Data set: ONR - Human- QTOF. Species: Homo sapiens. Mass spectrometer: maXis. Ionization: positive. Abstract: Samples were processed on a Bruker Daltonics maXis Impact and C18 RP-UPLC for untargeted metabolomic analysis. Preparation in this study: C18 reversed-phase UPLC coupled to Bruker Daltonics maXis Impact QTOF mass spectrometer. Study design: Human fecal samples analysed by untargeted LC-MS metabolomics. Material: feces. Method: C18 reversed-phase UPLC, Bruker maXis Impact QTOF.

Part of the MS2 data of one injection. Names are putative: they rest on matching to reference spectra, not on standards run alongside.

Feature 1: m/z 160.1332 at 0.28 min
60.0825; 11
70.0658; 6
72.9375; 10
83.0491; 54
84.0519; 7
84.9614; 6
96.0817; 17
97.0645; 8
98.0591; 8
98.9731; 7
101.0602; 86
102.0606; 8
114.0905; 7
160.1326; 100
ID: Ion formula C8H18NO2+; adduct and structure open.
Assigned peaks: m/z 160.1326 precursor; m/z 114.0905 C6H12NO+ (C2H6O lost); m/z 101.0602 C5H9O2+ (C3H9N lost); m/z 97.0645 C6H9O+ (C2H9NO lost); m/z 96.0817 C6H10N+ (C2H8O2 lost); m/z 83.0491 C5H7O+ (C3H11NO lost); m/z 70.0658 C4H8N+ (C4H10O2 lost)

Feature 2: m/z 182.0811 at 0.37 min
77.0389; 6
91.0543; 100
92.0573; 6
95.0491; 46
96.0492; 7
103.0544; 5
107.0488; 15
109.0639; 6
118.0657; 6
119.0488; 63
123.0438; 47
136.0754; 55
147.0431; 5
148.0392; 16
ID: [M+H]+ of Tyrosine (C9H11NO3); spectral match. NC(Cc1ccc(O)cc1)C(=O)O. (Organic acids and derivatives / Carboxylic acids and derivatives).
Assigned peaks: m/z 136.0754 C8H10NO+ tyrosine immonium; m/z 123.0438 C7H7O2+ (C2H5NO lost); m/z 119.0488 C8H7O+ (CH5NO2 lost); m/z 107.0488 C7H7O+ hydroxybenzyl; m/z 95.0491 C6H7O+ (*c1ccc(O)cc1); m/z 91.0543 C7H7+ benzyl/tropylium; m/z 77.0389 C6H5+ phenyl

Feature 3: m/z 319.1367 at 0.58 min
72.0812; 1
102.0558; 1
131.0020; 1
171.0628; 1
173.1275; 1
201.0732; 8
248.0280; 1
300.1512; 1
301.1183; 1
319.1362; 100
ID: Ion C12H24NaO8+, likely [M+Na]+ of C12H24O8; structure open.
Assigned peaks: m/z 319.1362 precursor; m/z 201.0732 C7H14NaO5+ (C5H10O3 lost); m/z 171.0628 C6H12NaO4+ (C6H12O4 lost)

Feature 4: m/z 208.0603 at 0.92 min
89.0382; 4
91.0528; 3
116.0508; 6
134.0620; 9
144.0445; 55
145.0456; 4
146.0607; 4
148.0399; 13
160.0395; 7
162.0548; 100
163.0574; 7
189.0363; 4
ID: Ion C10H10NO4+, likely [M+H]+ of C10H9NO4; structure open. Likely class: Indoles and derivatives.
Assigned peaks: m/z 162.0548 C9H8NO2+ (CH2O2 lost); m/z 160.0395 C9H6NO2+ (CH4O2 lost); m/z 148.0399 C8H6NO2+ (C2H4O2 lost); m/z 144.0445 C9H6NO+ (CH2O2 + H2O lost); m/z 89.0382 C7H5+ (C3H5NO4 lost)
Candidates for C10H9NO4 [M+H]+, with the chance of each: 2-(7-hydroxy-2-oxo-1,3-dihydroindol-3-yl)acetic acid, O=C(O)CC1C(=O)Nc2c(O)cccc21: 0.14; 2-(6-hydroxy-2-oxo-1,3-dihydroindol-3-yl)acetic acid, O=C(O)CC1C(=O)Nc2cc(O)ccc21: 0.05; 2-(5-hydroxy-2-oxo-1,3-dihydroindol-3-yl)acetic acid, O=C(O)CC1C(=O)Nc2ccc(O)cc21 (in silico): 0.03; something else: 0.78

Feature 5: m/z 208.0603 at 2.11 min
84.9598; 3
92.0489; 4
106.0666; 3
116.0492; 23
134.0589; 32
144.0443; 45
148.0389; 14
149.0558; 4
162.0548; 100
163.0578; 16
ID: Ion C10H10NO4+, likely [M+H]+ of C10H9NO4; structure open. Likely class: Indoles and derivatives.
Assigned peaks: m/z 162.0548 C9H8NO2+ (CH2O2 lost); m/z 148.0389 C8H6NO2+ (C2H4O2 lost); m/z 144.0443 C9H6NO+ (CH2O2 + H2O lost); m/z 116.0492 C8H6N+ (C2H4O4 lost)
Candidates for C10H9NO4 [M+H]+, with the chance of each: 2-(7-hydroxy-2-oxo-1,3-dihydroindol-3-yl)acetic acid, O=C(O)CC1C(=O)Nc2c(O)cccc21: 0.14; 2-(6-hydroxy-2-oxo-1,3-dihydroindol-3-yl)acetic acid, O=C(O)CC1C(=O)Nc2cc(O)ccc21: 0.05; 2-(5-hydroxy-2-oxo-1,3-dihydroindol-3-yl)acetic acid, O=C(O)CC1C(=O)Nc2ccc(O)cc21 (in silico): 0.03; something else: 0.78

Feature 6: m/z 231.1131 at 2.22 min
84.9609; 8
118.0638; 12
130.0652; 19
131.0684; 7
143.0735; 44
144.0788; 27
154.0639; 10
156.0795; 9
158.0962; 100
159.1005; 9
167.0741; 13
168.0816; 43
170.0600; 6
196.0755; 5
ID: [M+H]+ of Tetrahydroharman-3-carboxylic acid (C13H14N2O2); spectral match. c1cccc2[nH]c3c(c12)CC(C(=O)O)NC3C. Compound class: Alkaloids and derivatives > Harmala alkaloids.
Assigned peaks: m/z 196.0755 C13H10NO+ (H2O + NH3 lost); m/z 168.0816 C12H10N+ (CH5NO2 lost); m/z 167.0741 C12H9N+•; m/z 158.0962 C11H12N+ (C2H3NO2 lost); m/z 143.0735 C10H9N+•; m/z 130.0652 C9H8N+ indolylmethyl (quinolinium)

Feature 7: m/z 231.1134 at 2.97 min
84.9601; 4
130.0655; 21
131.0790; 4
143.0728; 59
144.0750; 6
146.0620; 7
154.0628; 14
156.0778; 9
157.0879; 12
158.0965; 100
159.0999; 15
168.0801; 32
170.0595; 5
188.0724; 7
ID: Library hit: Tetrahydroharman-3-carboxylic acid; C13H14N2O2; [M+H]+; CC1NC(C(=O)O)Cc2c1[nH]c1ccccc21. (Harmala alkaloids).
Assigned peaks: m/z 168.0801 C12H10N+ (CH5NO2 lost); m/z 158.0965 C11H12N+ (C2H3NO2 lost); m/z 157.0879 C11H11N+•; m/z 143.0728 C10H9N+•; m/z 130.0655 C9H8N+ indolylmethyl (quinolinium)

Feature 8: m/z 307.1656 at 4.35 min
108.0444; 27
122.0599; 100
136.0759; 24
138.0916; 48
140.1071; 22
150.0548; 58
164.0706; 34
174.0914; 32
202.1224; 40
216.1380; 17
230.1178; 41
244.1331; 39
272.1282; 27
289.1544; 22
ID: Ion C16H23N2O4+, likely [M+H]+ of C16H22N2O4; structure open.
Assigned peaks: m/z 289.1544 C16H21N2O3+ (H2O lost); m/z 272.1282 C16H18NO3+ (H2O + NH3 lost); m/z 244.1331 C15H18NO2+ (CH5NO2 lost); m/z 230.1178 C14H16NO2+ (C2H7NO2 lost); m/z 216.1380 C14H18NO+ (C2H5NO3 lost); m/z 202.1224 C13H16NO+ (C3H7NO3 lost); m/z 174.0914 C11H12NO+ (C5H11NO3 lost); m/z 164.0706 C9H10NO2+ (C7H13NO2 lost); m/z 150.0548 C8H8NO2+ (C8H15NO2 lost); m/z 140.1071 C8H14NO+ (C8H9NO3 lost); m/z 138.0916 C8H12NO+ (C8H11NO3 lost); m/z 136.0759 C8H10NO+ (C8H13NO3 lost); m/z 122.0599 C7H8NO+ (C9H15NO3 lost); m/z 108.0444 C6H6NO+ (C10H17NO3 lost)

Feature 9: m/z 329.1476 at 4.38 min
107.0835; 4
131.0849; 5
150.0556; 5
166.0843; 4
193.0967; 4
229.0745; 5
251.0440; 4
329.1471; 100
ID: Ion C16H22N2NaO4+, likely [M+Na]+ of C16H22N2O4; structure open.
Assigned peaks: m/z 329.1471 precursor; m/z 193.0967 C10H13N2O2+ (C6H9NaO2 lost); m/z 166.0843 C7H13NNaO2+ (C9H9NO2 lost); m/z 150.0556 C8H8NO2+ (C8H14NNaO2 lost); m/z 131.0849 C10H11+ (C6H11N2NaO4 lost)

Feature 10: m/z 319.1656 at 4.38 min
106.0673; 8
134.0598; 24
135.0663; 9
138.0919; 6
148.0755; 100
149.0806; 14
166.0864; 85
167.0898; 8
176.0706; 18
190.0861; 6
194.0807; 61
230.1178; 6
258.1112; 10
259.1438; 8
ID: Ion C17H23N2O4+, likely [M+H]+ of C17H22N2O4; structure open.
Assigned peaks: m/z 259.1438 C15H19N2O2+ (C2H4O2 lost); m/z 230.1178 C14H16NO2+ (C3H7NO2 lost); m/z 194.0807 C10H12NO3+ (C7H11NO lost); m/z 190.0861 C11H12NO2+ (C6H11NO2 lost); m/z 176.0706 C10H10NO2+ (C7H13NO2 lost); m/z 166.0864 C9H12NO2+ (C8H11NO2 lost); m/z 148.0755 C9H10NO+ (C8H13NO3 lost); m/z 138.0919 C8H12NO+ (C9H11NO3 lost); m/z 135.0663 C5H11O4+ (C12H12N2 lost); m/z 134.0598 C8H8NO+ (C9H15NO3 lost)

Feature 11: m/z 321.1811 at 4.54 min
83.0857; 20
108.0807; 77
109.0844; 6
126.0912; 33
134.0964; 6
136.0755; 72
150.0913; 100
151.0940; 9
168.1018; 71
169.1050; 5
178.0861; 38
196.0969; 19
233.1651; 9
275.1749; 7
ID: Ion formula C17H25N2O4+; adduct and structure open.
Assigned peaks: m/z 275.1749 C16H23N2O2+ (CH2O2 lost); m/z 233.1651 C14H21N2O+ (C3H4O3 lost); m/z 196.0969 C10H14NO3+ (C7H11NO lost); m/z 178.0861 C10H12NO2+ (C7H13NO2 lost); m/z 168.1018 C9H14NO2+ (C8H11NO2 lost); m/z 150.0913 C9H12NO+ (C8H13NO3 lost); m/z 136.0755 C8H10NO+ (C9H15NO3 lost); m/z 134.0964 C9H12N+ (C8H13NO4 lost); m/z 126.0912 C7H12NO+ (C10H13NO3 lost); m/z 108.0807 C7H10N+; m/z 83.0857 C6H11+

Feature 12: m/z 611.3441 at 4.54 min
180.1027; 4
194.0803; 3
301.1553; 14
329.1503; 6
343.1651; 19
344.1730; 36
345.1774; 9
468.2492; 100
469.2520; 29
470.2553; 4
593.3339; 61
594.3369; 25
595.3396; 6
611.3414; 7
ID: Ion C33H47N4O7+, likely [M+H]+ of C33H46N4O7; structure open. Likely class: Tetrapyrroles and derivatives.
Assigned peaks: m/z 593.3339 C33H45N4O6+ (H2O lost); m/z 468.2492 C26H34N3O5+ (C7H13NO2 lost); m/z 344.1730 C19H24N2O4+•; m/z 343.1651 C19H23N2O4+; m/z 329.1503 C18H21N2O4+; m/z 301.1553 C17H21N2O3+; m/z 180.1027 C10H14NO2+
Candidates for C33H46N4O7 [M+H]+, with the chance of each: CCC1C(C=C2NC(Cc3[nH]c(CC4NC(=O)C(C(C)O)=C4C)c(C)c3CCC(=O)O)=C(CCC(=O)O)C2C)NC(=O)C1C: 0.06; CC=C1C(O)NC(Cc2[nH]c(C=c3[nH]c(=C(O)C4NC(=O)C(C)C4CC)c(C)c3CCC(=O)O)c(CCC(=O)O)c2C)C1C: 0.06; something else: 0.88

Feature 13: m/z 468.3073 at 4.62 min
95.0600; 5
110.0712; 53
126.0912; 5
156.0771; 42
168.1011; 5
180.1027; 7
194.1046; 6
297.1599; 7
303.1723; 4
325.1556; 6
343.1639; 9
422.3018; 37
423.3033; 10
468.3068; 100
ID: Ion C24H42N3O6+, likely [M+H]+ of C24H41N3O6; structure open.
Assigned peaks: m/z 468.3068 precursor; m/z 422.3018 C23H40N3O4+ (CH2O2 lost); m/z 194.1046 C10H14N2O2+•; m/z 180.1027 C10H14NO2+; m/z 168.1011 C9H14NO2+; m/z 156.0771 C6H10N3O2+; m/z 126.0912 C7H12NO+; m/z 110.0712 C5H8N3+; m/z 95.0600 C5H7N2+

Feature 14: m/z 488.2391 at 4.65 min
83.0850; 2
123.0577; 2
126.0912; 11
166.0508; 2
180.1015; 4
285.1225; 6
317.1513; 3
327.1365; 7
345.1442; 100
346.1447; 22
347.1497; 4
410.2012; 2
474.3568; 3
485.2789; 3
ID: Ion formula C25H34N3O7+; adduct and structure open.
Assigned peaks: m/z 345.1442 C18H21N2O5+ (C7H13NO2 lost); m/z 285.1225 C16H17N2O3+; m/z 180.1015 C10H14NO2+; m/z 126.0912 C7H12NO+

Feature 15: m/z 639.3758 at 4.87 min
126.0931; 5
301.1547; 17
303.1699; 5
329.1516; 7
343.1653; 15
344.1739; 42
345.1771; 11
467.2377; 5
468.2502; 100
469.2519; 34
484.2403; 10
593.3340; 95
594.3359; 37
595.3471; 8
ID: Ion C35H51N4O7+, likely [M+H]+ of C35H50N4O7; structure open. Likely class: Tetrapyrroles and derivatives.
Assigned peaks: m/z 595.3471 C33H47N4O6+ (C2H4O lost); m/z 593.3340 C33H45N4O6+ (C2H6O lost); m/z 468.2502 C26H34N3O5+ (C9H17NO2 lost); m/z 344.1739 C19H24N2O4+•; m/z 343.1653 C19H23N2O4+; m/z 329.1516 C18H21N2O4+; m/z 303.1699 C17H23N2O3+; m/z 301.1547 C17H21N2O3+

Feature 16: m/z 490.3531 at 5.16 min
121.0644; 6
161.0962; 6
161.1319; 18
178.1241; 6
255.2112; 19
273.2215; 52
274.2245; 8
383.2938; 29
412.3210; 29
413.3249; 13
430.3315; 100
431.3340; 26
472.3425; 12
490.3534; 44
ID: Ion formula C29H48NO5+; adduct and structure open. Likely class: Steroids and steroid derivatives.
Assigned peaks: m/z 490.3534 precursor; m/z 472.3425 C29H46NO4+ (H2O lost); m/z 430.3315 C27H44NO3+ (C2H4O2 lost); m/z 412.3210 C27H42NO2+ (C2H6O3 lost); m/z 383.2938 C26H39O2+ (C3H9NO3 lost); m/z 273.2215 C19H29O+; m/z 255.2112 C19H27+; m/z 161.1319 C12H17+; m/z 161.0962 C11H13O+; m/z 121.0644 C8H9O+

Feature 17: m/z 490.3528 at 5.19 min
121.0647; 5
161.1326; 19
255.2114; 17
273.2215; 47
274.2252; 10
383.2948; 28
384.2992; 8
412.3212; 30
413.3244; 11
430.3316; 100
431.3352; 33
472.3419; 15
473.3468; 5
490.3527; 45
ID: Ion C29H48NO5+, likely [M+H]+ of C29H47NO5; structure open. Likely class: Steroids and steroid derivatives.
Assigned peaks: m/z 490.3527 precursor; m/z 472.3419 C29H46NO4+ (H2O lost); m/z 430.3316 C27H44NO3+ (C2H4O2 lost); m/z 412.3212 C27H42NO2+ (C2H6O3 lost); m/z 383.2948 C26H39O2+ (C3H9NO3 lost); m/z 273.2215 C19H29O+; m/z 255.2114 C19H27+; m/z 161.1326 C12H17+; m/z 121.0647 C8H9O+
Candidates for C29H47NO5 [M+H]+, with the chance of each: CC(=O)OC1CC(CO)CNC12OC1CC3C4CCC5CC(O)CCC5(C)C4CCC3(C)C1C2C (in silico): 0.15; CC(=O)OC1CCC2(C)C(CCC3C2CCC2(C)C3CC3OC4(NCC(CO)CC4O)C(C)C32)C1 (in silico): 0.03; something else: 0.82

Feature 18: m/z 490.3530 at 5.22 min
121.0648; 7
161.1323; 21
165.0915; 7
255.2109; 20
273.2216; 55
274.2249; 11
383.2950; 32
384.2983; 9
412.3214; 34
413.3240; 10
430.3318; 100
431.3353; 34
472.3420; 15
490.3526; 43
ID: Ion C29H48NO5+, likely [M+H]+ of C29H47NO5; structure open. Likely class: Steroids and steroid derivatives.
Assigned peaks: m/z 490.3526 precursor; m/z 472.3420 C29H46NO4+ (H2O lost); m/z 430.3318 C27H44NO3+ (C2H4O2 lost); m/z 412.3214 C27H42NO2+ (C2H6O3 lost); m/z 383.2950 C26H39O2+ (C3H9NO3 lost); m/z 273.2216 C19H29O+; m/z 255.2109 C19H27+; m/z 165.0915 C10H13O2+; m/z 161.1323 C12H17+; m/z 121.0648 C8H9O+
Candidates for C29H47NO5 [M+H]+, with the chance of each: CC(=O)OC1CC(CO)CNC12OC1CC3C4CCC5CC(O)CCC5(C)C4CCC3(C)C1C2C (in silico): 0.15; CC(=O)OC1CCC2(C)C(CCC3C2CCC2(C)C3CC3OC4(NCC(CO)CC4O)C(C)C32)C1 (in silico): 0.03; something else: 0.82

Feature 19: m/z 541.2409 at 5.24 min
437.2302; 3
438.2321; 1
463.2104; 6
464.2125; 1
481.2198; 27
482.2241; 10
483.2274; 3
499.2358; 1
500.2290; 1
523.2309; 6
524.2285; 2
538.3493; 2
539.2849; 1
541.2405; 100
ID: Ion C28H38NaO9+, likely [M+Na]+ of C28H38O9; structure open.
Assigned peaks: m/z 541.2405 precursor; m/z 523.2309 C28H36NaO8+ (H2O lost); m/z 481.2198 C26H34NaO7+ (C2H4O2 lost); m/z 437.2302 C25H34NaO5+ (C3H4O4 lost)

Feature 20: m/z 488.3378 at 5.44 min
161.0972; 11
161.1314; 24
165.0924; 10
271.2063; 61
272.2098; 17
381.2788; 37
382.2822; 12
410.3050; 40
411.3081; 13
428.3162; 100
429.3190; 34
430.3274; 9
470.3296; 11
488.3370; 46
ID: Ion C29H46NO5+, likely [M+H]+ of C29H45NO5; structure open. Likely class: Steroids and steroid derivatives.
Assigned peaks: m/z 488.3370 precursor; m/z 428.3162 C27H42NO3+ (C2H4O2 lost); m/z 410.3050 C27H40NO2+ (C2H6O3 lost); m/z 381.2788 C26H37O2+ (C3H9NO3 lost); m/z 271.2063 C19H27O+; m/z 161.0972 C11H13O+

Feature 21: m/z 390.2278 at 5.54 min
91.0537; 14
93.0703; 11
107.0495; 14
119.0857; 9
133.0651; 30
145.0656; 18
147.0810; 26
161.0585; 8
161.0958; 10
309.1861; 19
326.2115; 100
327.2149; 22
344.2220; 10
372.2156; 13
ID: Ion formula C22H32NO5+; adduct and structure open.
Assigned peaks: m/z 372.2156 C22H30NO4+ (H2O lost); m/z 344.2220 C21H30NO3+ (CH2O2 lost); m/z 326.2115 C21H28NO2+ (CH2O2 + H2O lost); m/z 309.1861 C21H25O2+ (CH7NO3 lost); m/z 161.0958 C11H13O+; m/z 147.0810 C10H11O+; m/z 145.0656 C10H9O+; m/z 133.0651 C9H9O+; m/z 119.0857 C9H11+; m/z 107.0495 C7H7O+; m/z 93.0703 C7H9+; m/z 91.0537 C7H7+

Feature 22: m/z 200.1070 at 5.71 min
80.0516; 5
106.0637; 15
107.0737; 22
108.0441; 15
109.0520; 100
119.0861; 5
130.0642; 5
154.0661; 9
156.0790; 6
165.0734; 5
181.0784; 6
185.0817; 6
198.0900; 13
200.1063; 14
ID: Ion C13H14NO+, likely [M+H]+ of C13H13NO; structure open. Likely class: Benzene and substituted derivatives.
Assigned peaks: m/z 200.1063 precursor; m/z 154.0661 C11H8N+ (C2H6O lost); m/z 119.0861 C9H11+ (C4H3NO lost); m/z 109.0520 C6H7NO+•; m/z 108.0441 C6H6NO+ (C7H8 lost); m/z 107.0737 C7H9N+•

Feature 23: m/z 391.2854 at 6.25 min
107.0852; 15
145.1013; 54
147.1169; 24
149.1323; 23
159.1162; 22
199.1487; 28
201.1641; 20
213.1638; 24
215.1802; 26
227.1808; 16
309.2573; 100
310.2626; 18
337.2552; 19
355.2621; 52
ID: Level 2: 12-Ketolithocholic acid | C24H38O4 | [M+H]+ | C12CCC3C(CC(=O)C4(C)C(C(C)CCC(=O)O)CCC34)C1(C)CCC(O)C2. Belongs to Lipids and lipid-like molecules > Steroids and steroid derivatives.
Assigned peaks: m/z 355.2621 C24H35O2+ (2 H2O lost); m/z 309.2573 C23H33+ (CH6O4 lost); m/z 227.1808 C17H23+ (C7H16O4 lost); m/z 215.1802 C16H23+ (C8H16O4 lost); m/z 213.1638 C16H21+ (C8H18O4 lost); m/z 201.1641 C15H21+ (C9H18O4 lost); m/z 199.1487 C15H19+ (C9H20O4 lost); m/z 159.1162 C12H15+; m/z 149.1323 C11H17+; m/z 147.1169 C11H15+; m/z 145.1013 C11H13+; m/z 107.0852 C8H11+

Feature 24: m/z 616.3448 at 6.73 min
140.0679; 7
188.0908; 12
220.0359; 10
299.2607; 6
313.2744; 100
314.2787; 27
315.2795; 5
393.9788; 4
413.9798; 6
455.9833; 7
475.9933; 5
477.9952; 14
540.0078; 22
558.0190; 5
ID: Ion formula C27H55NO12P+; adduct and structure open. Likely class: Glycerophospholipids.
Assigned peaks: m/z 313.2744 C19H37O3+; m/z 220.0359 C11H8O5+•

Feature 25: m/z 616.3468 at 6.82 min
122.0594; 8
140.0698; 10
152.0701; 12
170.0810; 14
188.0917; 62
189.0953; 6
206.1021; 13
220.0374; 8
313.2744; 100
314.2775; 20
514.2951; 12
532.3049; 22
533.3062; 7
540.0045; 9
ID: Ion C27H55NO12P+, likely [M+H]+ of C27H54NO12P; structure open. Likely class: Glycerophospholipids.
Assigned peaks: m/z 532.3049 C26H47NO8P+ (CH8O4 lost); m/z 514.2951 C26H45NO7P+ (CH10O5 lost); m/z 313.2744 C19H37O3+; m/z 220.0374 C7H11NO5P+; m/z 206.1021 C8H16NO5+; m/z 188.0917 C8H14NO4+; m/z 170.0810 C8H12NO3+; m/z 152.0701 C8H10NO2+; m/z 140.0698 C7H10NO2+; m/z 122.0594 C7H8NO+
Candidates for C27H54NO12P [M+H]+, with the chance of each: CCCCCCCCCCCCCCCC(=O)OCC(O)COP(=O)(O)OCCNCC1(O)OCC(O)C(O)C1O: 0.41; CCCCCCCCCCCCCCCC(=O)OC(CO)COP(=O)(O)OCCNCC1(O)OCC(O)C(O)C1O: 0.13; something else: 0.46

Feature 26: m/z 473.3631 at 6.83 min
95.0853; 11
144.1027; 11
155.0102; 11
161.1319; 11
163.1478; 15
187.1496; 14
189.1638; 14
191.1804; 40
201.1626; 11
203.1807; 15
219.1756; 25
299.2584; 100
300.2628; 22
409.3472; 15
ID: Ion formula C30H49O4+; adduct and structure open. Likely class: Prenol lipids.
Assigned peaks: m/z 409.3472 C29H45O+ (CH2O2 + H2O lost); m/z 299.2584 C18H35O3+ (C12H14O lost); m/z 219.1756 C15H23O+; m/z 191.1804 C14H23+; m/z 189.1638 C14H21+; m/z 163.1478 C12H19+; m/z 161.1319 C12H17+; m/z 95.0853 C7H11+
Candidates for C30H48O4 [M+H]+, with the chance of each: Maslinic acid, CC1(C)CCC2(C(=O)O)CCC3(C)C(=CCC4C5(C)CC(O)C(O)C(C)(C)C5CCC43C)C2C1: 0.07; Pomolic acid, CC1CCC2(C(=O)O)CCC3(C)C(=CCC4C5(C)CCC(O)C(C)(C)C5CCC43C)C2C1(C)O: 0.06; Triptotriterpenic acid A, CC1(C(=O)O)CC(O)C2(C)CCC3(C)C(=CCC4C5(C)CCC(O)C(C)(C)C5CCC43C)C2C1: 0.05; Corosolic acid, CC1CCC2(C(=O)O)CCC3(C)C(=CCC4C5(C)CC(O)C(O)C(C)(C)C5CCC43C)C2C1C: 0.03; something else: 0.79

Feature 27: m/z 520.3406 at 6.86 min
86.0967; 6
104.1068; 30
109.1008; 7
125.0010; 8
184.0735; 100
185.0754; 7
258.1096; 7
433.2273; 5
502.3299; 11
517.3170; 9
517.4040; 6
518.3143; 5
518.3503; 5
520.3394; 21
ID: [M+H]+ of LPC 18:2, C26H50NO7P (rule-based lipid annotation).
Assigned peaks: m/z 520.3394 precursor; m/z 502.3299 C26H49NO6P+ (H2O lost); m/z 258.1096 C8H21NO6P+; m/z 184.0735 C5H15NO4P+; m/z 109.1008 C8H13+; m/z 104.1068 C5H14NO+; m/z 86.0967 C5H12N+

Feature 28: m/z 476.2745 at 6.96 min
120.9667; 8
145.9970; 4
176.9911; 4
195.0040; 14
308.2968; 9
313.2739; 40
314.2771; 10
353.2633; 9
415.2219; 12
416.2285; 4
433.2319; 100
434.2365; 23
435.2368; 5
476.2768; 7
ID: Level 3: C21H44NO7P | [M+Na]+ | LPE 16:0 or isomer. Belongs to lysophosphatidylethanolamine.
Assigned peaks: m/z 476.2768 precursor; m/z 433.2319 C19H39NaO7P+ (C2H5N lost); m/z 415.2219 C19H37NaO6P+ (C2H7NO lost); m/z 313.2739 C19H37O3+ (C2H7NNaO4P lost); m/z 195.0040 C3H9NaO6P+; m/z 145.9970 C2H6NNaO3P+

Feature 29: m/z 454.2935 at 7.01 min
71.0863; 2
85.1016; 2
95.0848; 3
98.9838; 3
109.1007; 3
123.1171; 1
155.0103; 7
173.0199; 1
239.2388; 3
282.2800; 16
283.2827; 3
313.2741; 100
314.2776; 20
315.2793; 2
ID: Level 3: LPE 16:0 | C21H44NO7P | [M+H]+.
Assigned peaks: m/z 313.2741 C19H37O3+ (C2H8NO4P lost); m/z 282.2800 C18H36NO+ (C3H9O6P lost); m/z 155.0103 C3H8O5P+

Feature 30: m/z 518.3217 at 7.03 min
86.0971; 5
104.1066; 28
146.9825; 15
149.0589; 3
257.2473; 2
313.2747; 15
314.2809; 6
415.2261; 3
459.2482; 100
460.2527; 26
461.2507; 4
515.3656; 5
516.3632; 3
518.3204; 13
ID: C24H50NO7P, [M+Na]+: LPC 16:0 or an isomer (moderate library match). Branching and the place of the chain on the backbone are not determined. Compound class: lysophosphatidylcholine.
Assigned peaks: m/z 518.3204 precursor; m/z 459.2482 C21H41NaO7P+ (C3H9N lost); m/z 313.2747 C19H37O3+; m/z 146.9825 C2H5NaO4P+; m/z 104.1066 C5H14NO+; m/z 86.0971 C5H12N+

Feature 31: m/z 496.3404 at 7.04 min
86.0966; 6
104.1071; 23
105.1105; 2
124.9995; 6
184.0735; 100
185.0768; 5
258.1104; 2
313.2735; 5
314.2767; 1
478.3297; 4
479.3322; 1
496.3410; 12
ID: Fragments are those of a lysophosphatidylcholine. Mass fits LPC 16:0, C24H50NO7P, as [M+H]+.
Assigned peaks: m/z 496.3410 precursor; m/z 478.3297 C24H49NO6P+ (H2O lost); m/z 313.2735 C19H37O3+ (C5H14NO4P lost); m/z 184.0735 C5H15NO4P+; m/z 124.9995 C2H6O4P+; m/z 104.1071 C5H14NO+; m/z 86.0966 C5H12N+

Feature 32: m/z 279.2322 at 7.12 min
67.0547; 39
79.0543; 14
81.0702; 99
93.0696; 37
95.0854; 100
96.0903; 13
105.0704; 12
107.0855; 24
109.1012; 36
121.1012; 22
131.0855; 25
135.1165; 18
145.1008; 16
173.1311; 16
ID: Ion formula C18H31O2+; adduct and structure open. Likely class: Fatty Acyls.
Assigned peaks: m/z 145.1008 C11H13+ (C7H18O2 lost); m/z 135.1165 C10H15+ (C8H16O2 lost); m/z 131.0855 C10H11+ (C8H20O2 lost); m/z 121.1012 C9H13+ (C9H18O2 lost); m/z 109.1012 C8H13+ (C10H18O2 lost); m/z 107.0855 C8H11+ (C10H20O2 lost); m/z 105.0704 C8H9+ (C10H22O2 lost); m/z 95.0854 C7H11+ (C11H20O2 lost); m/z 93.0696 C7H9+ (C11H22O2 lost); m/z 81.0702 C6H9+ (C12H22O2 lost); m/z 79.0543 C6H7+; m/z 67.0547 C5H7+

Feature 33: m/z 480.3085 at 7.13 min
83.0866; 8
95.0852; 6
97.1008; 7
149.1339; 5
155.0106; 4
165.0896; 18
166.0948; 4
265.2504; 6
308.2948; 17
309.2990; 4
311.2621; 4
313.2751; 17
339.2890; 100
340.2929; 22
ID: lysophosphatidylethanolamine; LPE 18:1; C23H46NO7P; [M+H]+.
Assigned peaks: m/z 339.2890 C21H39O3+ (C2H8NO4P lost); m/z 313.2751 C19H37O3+ (C4H10NO4P lost); m/z 308.2948 C20H38NO+ (C3H9O6P lost); m/z 97.1008 C7H13+; m/z 95.0852 C7H11+; m/z 83.0866 C6H11+
